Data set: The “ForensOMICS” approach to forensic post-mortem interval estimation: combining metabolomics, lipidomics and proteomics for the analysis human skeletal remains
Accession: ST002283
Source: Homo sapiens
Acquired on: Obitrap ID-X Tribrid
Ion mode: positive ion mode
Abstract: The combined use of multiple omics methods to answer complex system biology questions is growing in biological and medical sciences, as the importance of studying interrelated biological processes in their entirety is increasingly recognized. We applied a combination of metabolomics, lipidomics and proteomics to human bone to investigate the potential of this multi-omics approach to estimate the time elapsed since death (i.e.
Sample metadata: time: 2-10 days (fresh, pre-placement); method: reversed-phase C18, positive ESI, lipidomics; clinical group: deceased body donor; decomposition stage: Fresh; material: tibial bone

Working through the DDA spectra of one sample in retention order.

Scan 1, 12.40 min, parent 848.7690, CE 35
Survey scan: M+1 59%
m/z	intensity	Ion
93.069	23
95.085	92	C7H11+
97.101	45	C7H13+
109.101	59	C8H13+
121.101	55	C9H13+
123.116	35
135.116	56	C10H15+
149.132	24
237.220	30
247.241	20
265.252	66	C18H33O+
549.487	999	C35H65O4+
575.503	525	C37H67O4+
577.518	438	C37H69O4+
603.534	247	C39H71O4+
What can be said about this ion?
Level 3: TG 50:2 | C53H98O6 | [M+NH4]+.

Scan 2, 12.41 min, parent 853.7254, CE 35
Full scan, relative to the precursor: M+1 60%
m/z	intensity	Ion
94.857	11
94.861	18
95.085	9	C7H11+
109.101	7	C8H13+
549.487	30	C35H65O4+
551.494	9
552.497	11
553.497	6	C38H65O2+
571.470	32
575.503	15	C37H67O4+
577.517	13
579.516	7
580.519	7	C38H69NaO2+•
597.486	17
599.501	13
625.514	6	C39H70NaO4+
853.724	999	C53H98NaO6+ precursor
What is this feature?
Ion C53H98NaO6+, likely [M+Na]+ of C53H98O6; structure open. Likely class: Glycerolipids.

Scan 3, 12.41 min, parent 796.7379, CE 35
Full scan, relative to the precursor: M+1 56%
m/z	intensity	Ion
95.085	85	C7H11+
109.101	50	C8H13+
123.117	31
239.237	27
495.441	37
496.444	53
523.472	498	C33H63O4+
524.475	999
551.503	193	C35H67O4+
552.507	469
580.537	25
What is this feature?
[M+NH4]+ of TG 46:0, C49H94O6 (rule-based lipid annotation).

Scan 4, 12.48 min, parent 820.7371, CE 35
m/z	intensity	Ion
89.059	23
93.069	48	C7H9+
95.085	200	C7H11+
97.101	53	C7H13+
107.085	33
109.101	132	C8H13+
111.116	41	C8H15+
121.101	81	C9H13+
123.116	76	C9H15+
133.085	41
135.116	85	C10H15+
149.132	39
211.206	21
239.237	31
245.227	21
263.237	46	C18H31O+
265.252	35
285.242	25
519.440	25
521.456	797	C33H61O4+
523.426	32
523.471	660	C33H63O4+
547.421	27
547.472	999	C35H63O4+
547.522	28
549.487	644	C35H65O4+
575.503	776	C37H67O4+
577.519	149	C37H69O4+
602.526	22
603.534	192	C39H71O4+
Which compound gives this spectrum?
Lipid: TG 48:2 (C51H94O6, [M+NH4]+).

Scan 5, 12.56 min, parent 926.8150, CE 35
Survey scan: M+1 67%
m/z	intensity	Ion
95.085	136	C7H11+
97.101	49	C7H13+
107.085	54	C8H11+
109.101	70	C8H13+
121.101	85	C9H13+
123.116	31
133.101	21
135.116	76	C10H15+
149.132	39
163.148	23
265.252	61	C18H33O+
271.241	21
289.252	73	C20H33O+
339.289	56	C21H39O3+
345.278	23
599.503	200	C39H67O4+
601.518	221	C39H69O4+
603.534	512	C39H71O4+
625.518	26
627.534	999	C41H71O4+
629.550	425	C41H73O4+
631.565	68	C41H75O4+
653.549	33
891.778	36
909.790	89	C59H105O6+ (loss of NH3)
Best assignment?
Lipid: TG 56:5 (C59H104O6, [M+NH4]+).

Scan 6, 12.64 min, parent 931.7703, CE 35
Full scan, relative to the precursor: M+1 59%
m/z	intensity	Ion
95.085	8	C7H11+
109.101	8	C8H13+
121.033	6
121.101	6	C9H13+
123.986	5
127.884	5
133.085	6
136.906	5
143.074	6
213.944	7
336.278	7
419.897	7
599.496	15
601.104	7
627.533	8	C41H71O4+
649.517	27
653.553	8
675.532	20	C43H72NaO4+
931.771	999	C59H104NaO6+ precursor
What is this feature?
Ion formula probably C59H104NaO6+.

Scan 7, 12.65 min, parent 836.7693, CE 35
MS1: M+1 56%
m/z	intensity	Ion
95.085	135	C7H11+
97.101	43	C7H13+
109.101	71	C8H13+
121.101	32
123.116	30
135.117	25
265.252	49	C18H33O+
535.472	44	C34H63O4+
537.487	799	C34H65O4+
549.488	169	C35H65O4+
551.503	124	C35H67O4+
563.503	999	C36H67O4+
565.518	51	C36H69O4+
577.518	667	C37H69O4+
591.534	90	C38H71O4+
What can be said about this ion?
[M+NH4]+ of TG 49:1, C52H98O6 (rule-based lipid annotation).

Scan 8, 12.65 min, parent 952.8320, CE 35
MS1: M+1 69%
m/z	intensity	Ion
95.085	112	C7H11+
97.101	44	C7H13+
105.070	45	C8H9+
107.085	46	C8H11+
109.101	71	C8H13+
111.117	23
117.069	27
119.085	47	C9H11+
121.101	89	C9H13+
123.117	23
131.085	42	C10H11+
133.101	36
135.116	83	C10H15+
145.101	26
149.132	36
163.148	20
203.179	46	C15H23+
215.179	28
217.195	54	C16H25+
247.242	22
265.252	65	C18H33O+
297.257	87	C22H33+
315.268	164	C22H35O+
339.289	110	C21H39O3+
371.295	37
603.534	762	C39H71O4+
651.536	26
653.550	999	C43H73O4+
653.615	22
655.564	54	C43H75O4+
679.565	21
917.796	24
935.805	63	C61H107O6+ (loss of NH3)
Annotation?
[M+NH4]+ of TG 58:6, C61H106O6 (rule-based lipid annotation).

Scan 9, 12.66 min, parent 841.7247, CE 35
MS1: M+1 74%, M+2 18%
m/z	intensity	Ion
95.085	10	C7H11+
97.101	5	C7H13+
109.101	7	C8H13+
239.238	5
265.252	5	C18H33O+
537.487	16	C34H65O4+
559.470	19
563.503	16	C36H67O4+
577.518	13	C37H69O4+
585.485	26	C36H66NaO4+
599.500	20	C37H68NaO4+
841.724	999	C52H98NaO6+ precursor
Best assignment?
Ion C52H98NaO6+, likely [M+Na]+ of C52H98O6; structure open. Likely class: Glycerolipids.

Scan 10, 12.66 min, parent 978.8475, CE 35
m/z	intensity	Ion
104.057	109
109.101	148	C8H13+
116.107	181
119.085	169	C9H11+
128.156	113
135.067	128
223.767	152
242.206	142
253.157	155
293.865	178
308.050	178
471.234	188
596.799	187
600.902	200
603.534	441	C39H71O4+
629.550	717	C41H73O4+
651.536	290
653.553	350
679.565	999	C45H75O4+
681.584	415
842.732	309	C54H98O6+•
893.755	739	C58H101O6+ (loss of C5H11N)
Identity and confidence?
Composition C63H112NO6+; not identified further. Likely class: Glycerolipids.

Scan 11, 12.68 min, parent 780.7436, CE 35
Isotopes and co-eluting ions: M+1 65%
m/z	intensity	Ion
85.101	115	C6H13+
95.085	66	C7H11+
97.101	106	C7H13+
106.130	23
109.101	56	C8H13+
111.116	51	C8H15+
115.925	21
123.116	31
151.935	26
183.174	47	C12H23O+
307.299	42	C21H39O+
434.159	32
481.425	56	C30H57O4+
481.461	678	C31H61O3+
495.441	282	C31H59O4+
507.476	619	C33H63O3+
509.453	52
509.492	575	C33H65O3+
521.456	288
535.508	999	C35H67O3+
537.522	136	C35H69O3+
563.539	753	C37H71O3+
673.117	34
Annotation?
Ion C49H98NO5+, likely [M+NH4]+ of C49H94O5; structure open. Likely class: Glycerolipids.

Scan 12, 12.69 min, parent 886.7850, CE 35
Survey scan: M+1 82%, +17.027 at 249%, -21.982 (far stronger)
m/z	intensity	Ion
93.069	23
95.085	166	C7H11+
97.101	66	C7H13+
107.085	27
109.101	71	C8H13+
119.840	23
121.101	62	C9H13+
123.116	60	C9H15+
124.997	23
137.132	47	C10H17+
223.034	27
263.236	56	C18H31O+
264.268	281	C18H34N+
271.764	34
325.273	33
355.369	33
360.375	35
394.469	34
472.675	39
532.768	37
573.486	36
575.502	55	C37H67O4+
587.502	845	C38H67O4+
589.518	999	C38H69O4+
601.518	717	C39H69O4+
612.607	65	C42H78NO+
613.480	43
868.845	63
Annotation?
Composition C56H104NO6+; not identified further. Likely class: Glycerolipids.
